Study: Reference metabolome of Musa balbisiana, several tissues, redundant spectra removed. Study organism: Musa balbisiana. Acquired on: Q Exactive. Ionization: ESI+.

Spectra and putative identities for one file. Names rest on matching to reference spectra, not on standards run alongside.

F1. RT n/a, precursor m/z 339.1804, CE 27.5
{[339.183, 797] [C18H27O6+ precursor]|[322.173, 54]|[321.170, 1000] [C18H25O5+ loss of H2O]|[303.159, 531] [C18H23O4+ loss of 2 H2O]|[293.175, 72] [C17H25O4+ loss of CH2O2]|[275.165, 70] [C17H23O3+ loss of CH2O2 + H2O]|[215.107, 94]|[192.078, 45]|[191.070, 193] [C11H11O3+]|[189.091, 87] [C12H13O2+]|[183.081, 46] [C13H11O+]|[177.055, 381] [C10H9O3+]|[163.076, 117] [C10H11O2+]|[155.085, 55] [C12H11+]|[155.070, 85] [C8H11O3+]|[149.060, 45] [C9H9O2+]|[145.029, 175] [C9H5O2+]|[137.096, 73] [C9H13O+]|[137.060, 673] [C8H9O2+]|[131.049, 104] [C9H7O+]|[117.034, 61] [C8H5O+]|[109.065, 49] [C7H9O+]|[107.050, 283] [C7H7O+]|[103.055, 43] [C8H7+]|[93.070, 50] [C7H9+]|[91.055, 42] [C7H7+]|[81.071, 68] [C6H9+]|[67.055, 64] [C5H7+]}
Call: C18H27O6+; most likely C18H26O6 as [M+H]+. No structure assigned.

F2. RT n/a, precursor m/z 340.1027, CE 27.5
{[178.050, 1000] [C9H8NO3+]|[132.044, 49] [C8H6NO+]|[119.034, 96] [C4H7O4+]|[85.029, 83] [C4H5O2+]|[69.034, 40] [C4H5O+]}
Call: C15H18NO8+; most likely C15H17NO8 as [M+H]+. No structure assigned.
Possible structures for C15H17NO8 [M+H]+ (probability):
  O=c1[nH]c2ccccc2c(O)c1OC1OC(CO)C(O)C(O)C1O (in silico): 6%
  O=c1[nH]c2ccccc2c(OC2OC(CO)C(O)C(O)C2O)c1O: 5%
  something else: 89%

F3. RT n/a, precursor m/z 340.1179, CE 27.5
{[306.085, 52]|[305.081, 1000] [C19H13O4+ loss of H2O + NH3]|[291.065, 99] [C18H11O4+ loss of CH7NO]|[289.050, 85]|[273.055, 141]|[262.062, 136] [C17H10O3+•]|[247.075, 54] [C17H11O2+ loss of C2H7NO3]|[245.060, 165] [C17H9O2+ loss of C2H9NO3]|[218.073, 49]|[137.060, 54] [C8H9O2+]}
Call: C19H18NO5+; most likely C19H14O5 as [M+NH4]+. No structure assigned.

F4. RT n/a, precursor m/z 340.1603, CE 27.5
{[249.061, 115]|[231.050, 268]|[189.040, 42]|[159.029, 97] [C6H7O5+]|[148.048, 156]|[147.044, 190] [C9H7O2+]|[145.050, 326] [C6H9O4+]|[127.039, 785] [C6H7O3+]|[119.049, 49] [C8H7O+]|[109.029, 280] [C6H5O2+]|[105.019, 885] [C3H5O4+]|[99.045, 123] [C5H7O2+]|[97.029, 334] [C5H5O2+]|[87.008, 510] [C3H3O3+]|[85.029, 1000] [C4H5O2+]|[81.034, 223] [C5H5O+]|[73.029, 62] [C3H5O2+]|[71.050, 42] [C4H7O+]|[69.034, 368] [C4H5O+]|[61.029, 56] [C2H5O2+]|[57.034, 59] [C3H5O+]|[55.019, 50] [C3H3O+]}
Call: C13H26NO9+; most likely C13H22O9 as [M+NH4]+. No structure assigned.
Possible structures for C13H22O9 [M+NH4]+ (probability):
  CCCCOC1OC(COC(=O)CC(=O)O)C(O)C(O)C1O (in silico): 11%
  CC(C)COC1OC(COC(=O)CC(=O)O)C(O)C(O)C1O (in silico): 3%
  something else: 86%

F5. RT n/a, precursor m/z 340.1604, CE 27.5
{[322.167, 56]|[249.061, 105]|[231.050, 218]|[222.076, 43] [C11H12NO4+]|[218.118, 40]|[178.060, 64]|[177.054, 48] [C10H9O3+]|[159.029, 86] [C6H7O5+]|[148.047, 91]|[147.044, 92] [C9H7O2+]|[145.050, 274] [C6H9O4+]|[127.039, 659] [C6H7O3+]|[109.029, 288] [C6H5O2+]|[105.019, 860] [C3H5O4+]|[99.045, 135] [C5H7O2+]|[97.029, 346] [C5H5O2+]|[87.008, 445] [C3H3O3+]|[85.029, 1000] [C4H5O2+]|[81.034, 194] [C5H5O+]|[73.029, 49] [C3H5O2+]|[71.050, 46] [C4H7O+]|[69.034, 361] [C4H5O+]|[61.029, 59] [C2H5O2+]|[57.034, 63] [C3H5O+]|[55.019, 52] [C3H3O+]}
Call: C13H26NO9+; most likely C13H22O9 as [M+NH4]+. No structure assigned.
Possible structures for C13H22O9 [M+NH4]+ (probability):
  CCCCOC1OC(COC(=O)CC(=O)O)C(O)C(O)C1O (in silico): 11%
  CC(C)COC1OC(COC(=O)CC(=O)O)C(O)C(O)C1O (in silico): 3%
  something else: 86%

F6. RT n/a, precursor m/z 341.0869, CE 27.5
{[179.034, 1000] [C9H7O4+]|[133.029, 73] [C8H5O2+]|[123.044, 84] [C7H7O2+]}
Call: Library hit: Esculin; C15H16O9; [M+H]+; O=c1ccc2cc(OC3OC(CO)C(O)C(O)C3O)c(O)cc2o1. Alternative with the same formula: Cichoriin (O=c1ccc2cc(O)c(OC3OC(CO)C(O)C(O)C3O)cc2o1).

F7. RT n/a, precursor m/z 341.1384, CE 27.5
{[341.138, 45] [C20H21O5+ precursor]|[324.130, 42]|[323.128, 541] [C20H19O4+ loss of H2O]|[305.117, 468] [C20H17O3+ loss of 2 H2O]|[295.133, 66] [C19H19O3+ loss of CH2O2]|[287.107, 61] [C20H15O2+ loss of 3 H2O]|[274.095, 62]|[273.091, 1000] [C19H13O2+ loss of CH8O3]|[272.083, 106]|[255.081, 68] [C19H11O+ loss of CH10O4]|[245.096, 168] [C18H13O+ loss of C2H8O4]|[223.060, 66] [C11H11O5+]|[217.101, 77] [C17H13+]|[205.049, 48] [C11H9O4+]|[202.078, 64]|[185.060, 58] [C12H9O2+]|[167.071, 45] [C9H11O3+]|[157.065, 62] [C11H9O+]|[137.060, 121] [C8H9O2+]|[129.070, 41] [C10H9+]|[107.049, 82] [C7H7O+]|[105.034, 82] [C7H5O+]|[91.055, 46] [C7H7+]}
Call: Composition C20H21O5+; not identified further.

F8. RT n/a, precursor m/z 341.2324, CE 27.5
{[323.222, 488] [C19H31O4+ loss of H2O]|[305.213, 213] [C19H29O3+ loss of 2 H2O]|[291.195, 1000] [C18H27O3+ loss of CH6O2]|[273.185, 339] [C18H25O2+ loss of CH8O3]|[267.123, 321]|[203.128, 430] [C10H19O4+]|[189.112, 288] [C9H17O4+]|[163.112, 383] [C11H15O+]|[149.060, 197] [C9H9O2+]|[125.096, 696] [C8H13O+]|[123.081, 336] [C8H11O+]|[119.086, 225] [C9H11+]|[107.086, 328] [C8H11+]|[107.050, 416] [C7H7O+]|[105.071, 266] [C8H9+]|[97.102, 721] [C7H13+]|[95.086, 201] [C7H11+]|[95.050, 289] [C6H7O+]|[93.070, 309] [C7H9+]|[91.055, 271] [C7H7+]|[83.086, 438] [C6H11+]|[83.050, 202] [C5H7O+]|[81.071, 903] [C6H9+]|[81.034, 195] [C5H5O+]|[79.055, 346] [C6H7+]|[69.071, 260] [C5H9+]|[67.055, 482] [C5H7+]|[55.055, 616] [C4H7+]}
Call: Composition C19H33O5+; not identified further.

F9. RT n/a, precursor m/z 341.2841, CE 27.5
{[323.273, 325]|[283.241, 371]|[163.148, 247] [C12H19+]|[161.133, 153] [C12H17+]|[159.117, 205] [C12H15+]|[149.133, 182] [C11H17+]|[145.101, 191] [C11H13+]|[135.117, 197] [C10H15+]|[133.101, 191] [C10H13+]|[123.117, 227] [C9H15+]|[121.102, 362] [C9H13+]|[119.086, 721] [C9H11+]|[111.081, 150] [C7H11O+]|[109.102, 391] [C8H13+]|[107.086, 467] [C8H11+]|[105.070, 357] [C8H9+]|[97.102, 176] [C7H13+]|[95.086, 873] [C7H11+]|[93.070, 326] [C7H9+]|[91.055, 185] [C7H7+]|[83.086, 258] [C6H11+]|[81.071, 1000] [C6H9+]|[71.086, 368] [C5H11+]|[71.050, 178] [C4H7O+]|[69.071, 232] [C5H9+]|[67.055, 400] [C5H7+]|[57.071, 442] [C4H9+]|[55.055, 238] [C4H7+]}
Call: Composition C24H37O+; not identified further.

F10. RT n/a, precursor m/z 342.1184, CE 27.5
{[342.118, 100] [C15H20NO8+ precursor]|[180.066, 1000] [C9H10NO3+]|[137.060, 224] [C8H9O2+]|[117.091, 61] [C6H13O2+]|[85.029, 53] [C4H5O2+]}
Call: Precursor ion composition C15H20NO8+; no structure assigned.

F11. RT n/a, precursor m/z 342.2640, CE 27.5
{[342.269, 246]|[307.227, 327] [C19H31O3+ loss of H2O + NH3]|[275.201, 558] [C18H27O2+ loss of CH9NO2]|[183.138, 299] [C11H19O2+]|[151.112, 901] [C10H15O+]|[149.096, 160] [C10H13O+]|[133.101, 1000] [C10H13+]|[125.097, 213] [C8H13O+]|[123.117, 228] [C9H15+]|[119.086, 197] [C9H11+]|[109.102, 688] [C8H13+]|[107.086, 465] [C8H11+]|[105.071, 480] [C8H9+]|[97.102, 149] [C7H13+]|[95.086, 466] [C7H11+]|[95.050, 233] [C6H7O+]|[93.071, 469] [C7H9+]|[91.055, 497] [C7H7+]|[83.086, 235] [C6H11+]|[83.050, 162] [C5H7O+]|[81.071, 795] [C6H9+]|[79.055, 334] [C6H7+]|[71.086, 170] [C5H11+]|[69.071, 312] [C5H9+]|[67.055, 700] [C5H7+]|[57.071, 438] [C4H9+]|[55.055, 426] [C4H7+]|[55.019, 296] [C3H3O+]}
Call: C19H36NO4+; most likely C19H32O4 as [M+NH4]+. No structure assigned.

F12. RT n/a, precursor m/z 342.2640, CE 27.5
{[307.227, 190] [C19H31O3+ loss of H2O + NH3]|[289.216, 222] [C19H29O2+ loss of 2 H2O + NH3]|[275.200, 582]|[257.191, 121] [C18H25O+ loss of CH11NO3]|[203.128, 1000] [C10H19O4+]|[163.112, 94] [C11H15O+]|[159.118, 76] [C12H15+]|[147.117, 144] [C11H15+]|[145.101, 202] [C11H13+]|[135.080, 177] [C9H11O+]|[133.101, 117] [C10H13+]|[125.096, 646] [C8H13O+]|[119.086, 166] [C9H11+]|[109.065, 126] [C7H9O+]|[107.086, 876] [C8H11+]|[107.049, 82] [C7H7O+]|[105.070, 688] [C8H9+]|[97.102, 648] [C7H13+]|[95.086, 213] [C7H11+]|[95.050, 81] [C6H7O+]|[93.070, 192] [C7H9+]|[91.055, 188] [C7H7+]|[83.086, 332] [C6H11+]|[81.071, 342] [C6H9+]|[79.055, 290] [C6H7+]|[69.071, 209] [C5H9+]|[67.055, 183] [C5H7+]|[55.055, 617] [C4H7+]}
Call: C19H36NO4+; most likely C19H32O4 as [M+NH4]+. No structure assigned.

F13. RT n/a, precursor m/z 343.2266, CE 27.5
{[343.227, 1000] [C22H31O3+ precursor]|[221.154, 236] [C14H21O2+]|[165.091, 127] [C10H13O2+]|[163.112, 466] [C11H15O+]|[160.973, 141]|[151.075, 351] [C9H11O2+]|[145.101, 615] [C11H13+]|[135.117, 128] [C10H15+]|[135.081, 229] [C9H11O+]|[123.081, 170] [C8H11O+]|[121.102, 154] [C9H13+]|[121.065, 120] [C8H9O+]|[119.086, 207] [C9H11+]|[117.070, 239] [C9H9+]|[109.065, 135] [C7H9O+]|[107.086, 442] [C8H11+]|[105.070, 586] [C8H9+]|[97.065, 152] [C6H9O+]|[95.086, 605] [C7H11+]|[95.050, 403] [C6H7O+]|[93.070, 493] [C7H9+]|[91.055, 249] [C7H7+]|[81.071, 209] [C6H9+]|[79.055, 183] [C6H7+]|[71.050, 165] [C4H7O+]|[69.071, 118] [C5H9+]|[67.055, 176] [C5H7+]|[55.055, 115] [C4H7+]}
Call: Composition C22H31O3+; not identified further.

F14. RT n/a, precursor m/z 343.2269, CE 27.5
{[343.227, 1000] [C22H31O3+ precursor]|[325.215, 116]|[221.154, 342] [C14H21O2+]|[163.112, 498] [C11H15O+]|[151.076, 339] [C9H11O2+]|[145.101, 651] [C11H13+]|[135.117, 126] [C10H15+]|[135.080, 198] [C9H11O+]|[133.102, 130] [C10H13+]|[130.078, 123] [C10H10+•]|[123.081, 199] [C8H11O+]|[121.102, 122] [C9H13+]|[121.065, 129] [C8H9O+]|[119.086, 223] [C9H11+]|[117.070, 214] [C9H9+]|[109.065, 120] [C7H9O+]|[107.086, 464] [C8H11+]|[105.070, 618] [C8H9+]|[97.065, 152] [C6H9O+]|[95.086, 529] [C7H11+]|[95.050, 366] [C6H7O+]|[93.070, 518] [C7H9+]|[91.055, 219] [C7H7+]|[81.071, 257] [C6H9+]|[79.055, 137] [C6H7+]|[71.050, 126] [C4H7O+]|[67.055, 141] [C5H7+]|[55.055, 100] [C4H7+]}
Call: Composition C22H31O3+; not identified further.

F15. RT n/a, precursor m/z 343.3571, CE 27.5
{[217.829, 286]|[214.943, 225]|[111.117, 474] [C8H15+]|[97.102, 991] [C7H13+]|[83.086, 648] [C6H11+]|[71.086, 288] [C5H11+]|[69.071, 1000] [C5H9+]|[57.071, 559] [C4H9+]|[55.055, 453] [C4H7+]}
Call: C22H47O2+; most likely C22H46O2 as [M+H]+. No structure assigned. Class: Fatty Acyls.
Possible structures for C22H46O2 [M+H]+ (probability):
  1,22-Docosanediol, OCCCCCCCCCCCCCCCCCCCCCCO: 6%
  docosane-1,13-diol, CCCCCCCCCC(O)CCCCCCCCCCCCO: 5%
  CC(O)CCCCCCCCCCCCCCCCCCCCO (in silico): 3%
  CCCCCCCCCCC(O)CCCCCCCCCCCO (in silico): 3%
  something else: 83%

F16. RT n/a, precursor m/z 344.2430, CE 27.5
{[330.038, 146]|[300.160, 206]|[291.195, 176]|[177.091, 136] [C11H13O2+]|[137.060, 195] [C8H9O2+]|[131.086, 233] [C10H11+]|[121.101, 165] [C9H13+]|[119.086, 229] [C9H11+]|[117.070, 154] [C9H9+]|[115.076, 404] [C6H11O2+]|[109.101, 130] [C8H13+]|[109.065, 198] [C7H9O+]|[107.086, 202] [C8H11+]|[107.049, 127] [C7H7O+]|[105.070, 240] [C8H9+]|[97.065, 1000] [C6H9O+]|[95.086, 231] [C7H11+]|[95.050, 372] [C6H7O+]|[93.071, 356] [C7H9+]|[91.055, 321] [C7H7+]|[81.071, 538] [C6H9+]|[81.034, 255] [C5H5O+]|[79.055, 524] [C6H7+]|[71.050, 237] [C4H7O+]|[69.071, 662] [C5H9+]|[67.055, 413] [C5H7+]|[57.034, 193] [C3H5O+]|[55.055, 198] [C4H7+]}
Call: C18H34NO5+; most likely C18H30O5 as [M+NH4]+. No structure assigned.

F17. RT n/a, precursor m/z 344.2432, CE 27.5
{[309.207, 630] [C18H29O4+ loss of H2O + NH3]|[300.160, 177]|[291.196, 1000] [C18H27O3+ loss of 2 H2O + NH3]|[189.113, 226] [C9H17O4+]|[163.112, 172] [C11H15O+]|[137.060, 178] [C8H9O2+]|[131.086, 207] [C10H11+]|[125.096, 222] [C8H13O+]|[123.081, 240] [C8H11O+]|[121.101, 224] [C9H13+]|[119.086, 253] [C9H11+]|[109.101, 206] [C8H13+]|[107.086, 310] [C8H11+]|[107.049, 172] [C7H7O+]|[105.070, 199] [C8H9+]|[97.102, 283] [C7H13+]|[97.065, 636] [C6H9O+]|[95.086, 290] [C7H11+]|[95.050, 181] [C6H7O+]|[93.071, 445] [C7H9+]|[91.055, 216] [C7H7+]|[83.050, 184] [C5H7O+]|[81.071, 522] [C6H9+]|[79.055, 371] [C6H7+]|[69.071, 244] [C5H9+]|[69.034, 190] [C4H5O+]|[67.055, 420] [C5H7+]|[55.055, 288] [C4H7+]}
Call: C18H34NO5+; most likely C18H30O5 as [M+NH4]+. No structure assigned.

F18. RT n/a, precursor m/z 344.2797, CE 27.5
{[309.241, 265]|[291.233, 324] [C19H31O2+ loss of 2 H2O + NH3]|[277.216, 860] [C18H29O2+ loss of CH9NO2]|[259.206, 209] [C18H27O+ loss of CH11NO3]|[195.138, 212]|[149.133, 218] [C11H17+]|[147.117, 237] [C11H15+]|[139.112, 543] [C9H15O+]|[135.117, 299] [C10H15+]|[133.101, 315] [C10H13+]|[121.102, 282] [C9H13+]|[119.086, 303] [C9H11+]|[107.086, 348] [C8H11+]|[105.070, 360] [C8H9+]|[99.081, 370] [C6H11O+]|[97.065, 242] [C6H9O+]|[95.086, 695] [C7H11+]|[95.050, 255] [C6H7O+]|[93.070, 867] [C7H9+]|[91.055, 390] [C7H7+]|[88.076, 432]|[83.050, 223] [C5H7O+]|[81.071, 1000] [C6H9+]|[79.055, 568] [C6H7+]|[71.086, 404] [C5H11+]|[69.071, 377] [C5H9+]|[67.055, 809] [C5H7+]|[55.055, 468] [C4H7+]}
Call: Composition C19H38NO4+; not identified further.

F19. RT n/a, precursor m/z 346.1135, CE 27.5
{[328.122, 52]|[207.102, 65] [C12H15O3+]|[186.058, 46]|[184.061, 1000] [C8H10NO4+]|[166.050, 894] [C8H8NO3+]|[148.039, 386] [C8H6NO2+]|[147.081, 51] [C10H11O+]|[119.086, 41] [C9H11+]|[97.011, 45]}
Call: Composition C14H20NO9+; not identified further.

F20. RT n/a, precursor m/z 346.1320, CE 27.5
{[346.134, 131] [C15H24NO6S+ precursor]|[328.121, 1000] [C15H22NO5S+ loss of H2O]|[207.102, 907] [C12H15O3+]|[189.091, 396] [C12H13O2+]|[186.059, 715] [C8H12NO2S+]|[163.076, 88] [C10H11O2+]|[161.096, 157] [C11H13O+]|[153.070, 92] [C12H9+]|[147.080, 707] [C10H11O+]|[145.065, 98] [C10H9O+]|[143.086, 348] [C11H11+]|[140.053, 109] [C7H10NS+]|[133.101, 91] [C10H13+]|[132.012, 138] [C4H6NO2S+]|[129.070, 454] [C10H9+]|[128.062, 121] [C10H8+•]|[119.086, 519] [C9H11+]|[117.070, 224] [C9H9+]|[116.071, 91] [C5H10NO2+]|[105.070, 243] [C8H9+]|[97.011, 900] [C5H5S+]|[91.055, 326] [C7H7+]|[88.040, 119] [C3H6NO2+]|[86.097, 144] [C5H12N+]|[83.050, 154] [C5H7O+]|[82.066, 425] [C5H8N+]|[79.055, 122] [C6H7+]|[67.055, 131] [C5H7+]}
Call: Composition C15H24NO6S+; not identified further.

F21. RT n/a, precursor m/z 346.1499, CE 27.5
{[302.175, 839]|[273.136, 143]|[258.149, 154]|[255.065, 160]|[244.997, 117]|[229.109, 121]|[177.092, 67] [C11H13O2+]|[177.007, 64]|[167.070, 146] [C9H11O3+]|[163.060, 98] [C6H11O5+]|[159.080, 69] [C11H11O+]|[149.060, 64] [C9H9O2+]|[145.050, 433] [C6H9O4+]|[134.996, 67]|[127.039, 281] [C6H7O3+]|[121.065, 715] [C8H9O+]|[116.986, 71]|[109.029, 86] [C6H5O2+]|[103.055, 87] [C8H7+]|[98.976, 106]|[97.029, 246] [C5H5O2+]|[91.055, 63] [C7H7+]|[91.040, 69] [C3H7O3+]|[86.097, 72]|[85.029, 1000] [C4H5O2+]|[81.034, 84] [C5H5O+]|[69.034, 182] [C4H5O+]|[61.029, 100] [C2H5O2+]}
Call: C15H24NO8+; most likely C15H20O8 as [M+NH4]+. No structure assigned.
Possible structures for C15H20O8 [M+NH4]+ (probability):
  3-phenyllactyl-glucose, O=C(OC1OC(CO)C(O)C(O)C1O)C(O)Cc1ccccc1: 14%
  O=C(O)C(Cc1ccccc1)OC1OC(CO)C(O)C(O)C1O (in silico): 6%
  O=C(O)C(COC1OC(CO)C(O)C(O)C1O)c1ccccc1: 3%
  something else: 77%

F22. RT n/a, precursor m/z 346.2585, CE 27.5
{[319.096, 241]|[302.175, 456]|[293.211, 234] [C18H29O3+ loss of 2 H2O + NH3]|[275.200, 218] [C18H27O2+ loss of H9NO3]|[173.118, 441] [C9H17O3+]|[167.107, 202] [C10H15O2+]|[139.112, 199] [C9H15O+]|[135.117, 186] [C10H15+]|[133.101, 259] [C10H13+]|[125.096, 212] [C8H13O+]|[121.101, 570] [C9H13+]|[119.086, 250] [C9H11+]|[113.096, 271] [C7H13O+]|[109.101, 472] [C8H13+]|[107.086, 542] [C8H11+]|[105.070, 293] [C8H9+]|[97.102, 213] [C7H13+]|[97.065, 190] [C6H9O+]|[95.086, 804] [C7H11+]|[95.050, 294] [C6H7O+]|[93.070, 514] [C7H9+]|[91.055, 550] [C7H7+]|[83.086, 273] [C6H11+]|[81.071, 786] [C6H9+]|[79.055, 607] [C6H7+]|[69.071, 358] [C5H9+]|[67.055, 1000] [C5H7+]|[55.055, 578] [C4H7+]}
Call: C18H36NO5+; most likely C18H32O5 as [M+NH4]+. No structure assigned.
